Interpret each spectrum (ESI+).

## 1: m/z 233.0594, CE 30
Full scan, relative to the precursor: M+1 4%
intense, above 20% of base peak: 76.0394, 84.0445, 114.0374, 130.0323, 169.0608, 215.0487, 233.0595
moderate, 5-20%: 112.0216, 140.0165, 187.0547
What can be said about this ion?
Ion formula C8H13N2O4S+; adduct and structure open. Class: Carboxylic acids and derivatives. Estimated probability 0.99. tR 227 s.
Assigned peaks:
m/z 76.0394 C2H6NO2+ (C6H7NO2S lost)
m/z 84.0445 C4H6NO+ (C4H7NO3S lost)
m/z 112.0216 C5H6NS+ (C3H7NO4 lost)
m/z 114.0374 C5H8NS+ (C3H5NO4 lost)
m/z 130.0323 C5H8NOS+ (C3H5NO3 lost)
m/z 140.0165 C6H6NOS+ (C2H7NO3 lost)
m/z 169.0608 C7H9N2O3+ (CH4OS lost)
m/z 187.0547 C7H11N2O2S+ (CH2O2 lost)
m/z 215.0487 C8H11N2O3S+ (H2O lost)
m/z 233.0595 precursor

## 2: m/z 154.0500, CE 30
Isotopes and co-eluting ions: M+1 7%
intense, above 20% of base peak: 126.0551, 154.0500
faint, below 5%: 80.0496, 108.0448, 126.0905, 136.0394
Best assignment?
Ion formula C7H8NO3+; adduct and structure open. Class: Pyridines and derivatives. Estimated probability 1.00. tR 221 s.
Assigned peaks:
m/z 80.0496 C5H6N+ (C2H2O3 lost)
m/z 126.0551 C6H8NO2+ (CO lost)
m/z 136.0394 C7H6NO2+ (H2O lost)
m/z 154.0500 precursor

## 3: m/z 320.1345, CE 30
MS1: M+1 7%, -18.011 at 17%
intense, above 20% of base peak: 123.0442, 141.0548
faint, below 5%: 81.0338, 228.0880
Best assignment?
Likely formula C13H18O8 ([M+NH4]+, ion C13H22NO8+). Estimated probability 0.96. tR 224 s.
Possible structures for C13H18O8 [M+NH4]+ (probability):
[(1R,2R,3R,4R)-2,3,4-triacetyloxycyclopentyl] acetate, CC(=O)OC1CC(OC(C)=O)C(OC(C)=O)C1OC(C)=O, p=0.48
(5-acetyl-4,6-diacetyloxyoxan-3-yl) acetate, CC(=O)OC1COC(OC(C)=O)C(C(C)=O)C1OC(C)=O, p=0.08
CC(=O)CC1OC(OC(C)=O)C(OC(C)=O)C1OC(C)=O, p=0.05
CC(=O)OCC(OC(C)=O)C(OC(C)=O)C1CCC(=O)O1, p=0.04
none of these, p=0.35
Assigned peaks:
m/z 123.0442 C7H7O2+ (C6H15NO6 lost)
m/z 141.0548 C7H9O3+ (C6H13NO5 lost)

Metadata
Organism or sample type: Arabidopsis thaliana
Acquired on: Thermo Q Exactive HF hybrid Orbitrap
Method: HILIC amide, positive mode
Material: plant tissue
Title: Arabidopsis Nit1 knockout metabolomics
